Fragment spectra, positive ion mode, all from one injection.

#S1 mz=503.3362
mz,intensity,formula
69.0706,14,C5H9+
123.1169,38,C9H15+
135.1166,13,C10H15+
161.0597,14,C10H9O2+
163.0387,27,C9H7O3+
175.0752,18,C11H11O2+
181.0494,17,C9H9O4+
203.0700,100,C12H11O3+
219.1014,79,C13H15O3+
221.0806,80,C12H13O4+
275.1639,19,C17H23O3+
277.1432,57,C16H21O4+
285.1479,15,C18H21O3+
341.2109,51,C22H29O3+ (C8H18O3 lost)
343.1899,75,C21H27O4+ (C9H20O2 lost)
359.2215,13,C22H31O4+ (C8H16O2 lost)
361.2002,16,C21H29O5+ (C9H18O lost)
399.2526,17,C25H35O4+ (C5H12O2 lost)
Result: Ion formula C30H47O6+; adduct and structure open. CE 27.5.

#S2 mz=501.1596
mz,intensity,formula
91.0546,6,C7H7+
119.0492,19,C8H7O+
135.0439,3,
147.0439,100,C9H7O2+
163.0388,16,C9H7O3+
164.0423,3,
237.0279,2,
339.1551,2,
Result: Ion formula C22H29O13+; adduct and structure open. CE 27.5.

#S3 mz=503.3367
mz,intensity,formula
55.0550,33,C4H7+
67.0549,16,C5H7+
69.0706,47,C5H9+
81.0341,65,C5H5O+
81.0704,16,C6H9+
83.0861,36,C6H11+
93.0703,19,C7H9+
95.0496,17,C6H7O+
97.1015,19,C7H13+
193.1221,20,C12H17O2+
203.0699,23,C12H11O3+
217.0858,23,C13H13O3+
285.1483,27,C18H21O3+
325.1798,21,
341.2112,29,C22H29O3+ (C8H18O3 lost)
343.1902,100,C21H27O4+ (C9H20O2 lost)
359.2218,19,C22H31O4+ (C8H16O2 lost)
361.2005,73,C21H29O5+ (C9H18O lost)
Result: Ion formula C30H47O6+; adduct and structure open. CE 27.5.

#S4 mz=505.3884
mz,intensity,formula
55.0550,10,C4H7+
57.0707,33,C4H9+
67.0549,21,C5H7+
69.0706,10,C5H9+
71.0862,21,C5H11+
79.0548,9,C6H7+
81.0340,70,C5H5O+
81.0704,22,C6H9+
83.0861,21,C6H11+
85.1016,12,C6H13+
91.0546,15,C7H7+
95.0496,16,C6H7O+
95.0859,20,C7H11+
105.0701,10,C8H9+
109.1014,11,C8H13+
119.0857,8,C9H11+
193.1222,25,C12H17O2+
505.3884,100,C31H53O5+ (precursor)
Result: Ion formula C31H53O5+; adduct and structure open. CE 27.5.

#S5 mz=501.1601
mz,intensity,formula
85.0290,2,
207.0650,100,C11H11O4+
369.1179,9,C17H21O9+ (C5H8O4 lost)
Result: Ion formula probably C22H29O13+. CE 27.5.

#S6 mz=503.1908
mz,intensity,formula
69.0342,10,C4H5O+
85.0289,16,C4H5O2+
97.0288,6,C5H5O2+
122.0362,7,
137.0596,100,C8H9O2+
161.0596,10,C10H9O2+
163.0751,7,C10H11O2+
175.0752,36,C11H11O2+
199.0751,14,C13H11O2+
203.0852,7,C16H11+
209.1534,6,C13H21O2+
219.0803,7,C16H11O+
231.0804,8,C17H11O+
251.1066,9,C17H15O2+
279.1011,7,C18H15O3+
291.1012,11,C19H15O3+
311.1273,21,C19H19O4+ (C7H12O6 lost)
323.1274,23,C20H19O4+ (C6H12O6 lost)
Result: Ion formula C26H31O10+; adduct and structure open. CE 27.5.

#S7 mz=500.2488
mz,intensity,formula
81.0705,32,C6H9+
85.0290,27,C4H5O2+
107.0495,21,C7H7O+
109.1015,24,C8H13+
123.1169,10,C9H15+
135.0440,98,C8H7O2+
153.0546,10,C8H9O3+
163.0389,100,C9H7O3+
175.0753,33,C11H11O2+
181.0494,48,C9H9O4+
201.0909,25,C13H13O2+
215.0703,15,C13H11O3+
221.0807,53,C12H13O4+
229.0856,20,C14H13O3+
247.0963,13,C14H15O4+
257.1534,43,C17H21O2+
285.1483,62,
303.1589,56,C18H23O4+ (C6H15NO6 lost)
Result: C24H38NO10+; most likely C24H34O10 as [M+NH4]+. No structure assigned. CE 27.5.

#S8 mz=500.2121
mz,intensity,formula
85.0289,5,C4H5O2+
137.0230,6,C7H5O3+
155.0336,4,C7H7O4+
185.0960,4,
187.0754,5,C12H11O2+
201.0910,5,C13H13O2+
205.0855,8,C12H13O3+
213.0908,9,C14H13O2+
219.1014,10,C13H15O3+
223.1115,5,C16H15O+
231.1013,13,C14H15O3+
259.1319,4,
274.1433,13,C16H20NO3+
276.1590,4,
320.1488,100,C17H22NO5+ (C6H12O6 lost)
338.1591,11,C17H24NO6+ (C6H10O5 lost)
482.2013,20,C23H32NO10+ (H2O lost)
500.2118,15,C23H34NO11+ (precursor)
Result: Ion formula probably C23H34NO11+. CE 27.5.

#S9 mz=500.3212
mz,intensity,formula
55.0550,21,C4H7+
57.0343,24,C3H5O+
67.0550,52,C5H7+
79.0548,51,C6H7+
81.0341,56,C5H5O+
81.0704,40,C6H9+
91.0547,44,C7H7+
93.0703,53,C7H9+
95.0496,23,C6H7O+
105.0702,22,C8H9+
107.0858,33,C8H11+
135.1168,51,C10H15+
193.1222,38,C12H17O2+
211.1326,63,C12H19O3+
255.1588,100,C14H23O4+
285.1694,41,C15H25O5+
447.2736,33,C26H39O6+ (2 H2O + NH3 lost)
465.2842,85,C26H41O7+ (H2O + NH3 lost)
Result: C26H46NO8+; most likely C26H42O8 as [M+NH4]+. No structure assigned. CE 27.5.

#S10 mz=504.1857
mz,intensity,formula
103.0545,6,C8H7+
107.0493,2,
120.0809,100,
131.0490,3,
147.0439,8,C9H7O2+
159.1013,2,
163.0389,3,
166.0861,54,C9H12NO2+
Result: Formula only (level 4): ion C25H30NO10+; adduct uncertain. CE 27.5.

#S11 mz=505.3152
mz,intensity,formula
55.0550,25,C4H7+
67.0549,70,C5H7+
79.0548,92,C6H7+
81.0704,54,C6H9+
91.0546,86,C7H7+
93.0703,87,C7H9+
95.0495,29,C6H7O+
95.0859,35,C7H11+
105.0702,54,C8H9+
107.0858,22,C8H11+
119.0856,37,C9H11+
129.0699,23,C10H9+
147.1167,54,C11H15+
171.1167,39,C13H15+
189.1273,20,C13H17O+
207.1377,52,C13H19O2+
281.1743,88,C16H25O4+
487.3048,100,C29H43O6+ (H2O lost)
Result: Ion formula C29H45O7+; adduct and structure open. CE 27.5.

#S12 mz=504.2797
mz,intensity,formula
55.0551,3,
67.0549,7,C5H7+
69.0706,16,C5H9+
81.0704,14,C6H9+
83.0860,7,C6H11+
93.0703,9,C7H9+
95.0859,13,C7H11+
105.0701,9,C8H9+
107.0857,7,C8H11+
109.1014,15,C8H13+
119.0856,16,C9H11+
123.1169,8,C9H15+
133.1011,5,C10H13+
135.1168,7,C10H15+
147.1166,8,C11H15+
153.1273,6,C10H17O+
203.1793,9,C15H23+
221.1897,100,C15H25O+
Result: C24H42NO10+; most likely C24H38O10 as [M+NH4]+. No structure assigned. CE 27.5.

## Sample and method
Source given for the study: Hypericum longistylum
Mass spectrometer: Q Exactive
Title: Reference metabolome of Hypericum longistylum, several tissues, redundant spectra removed
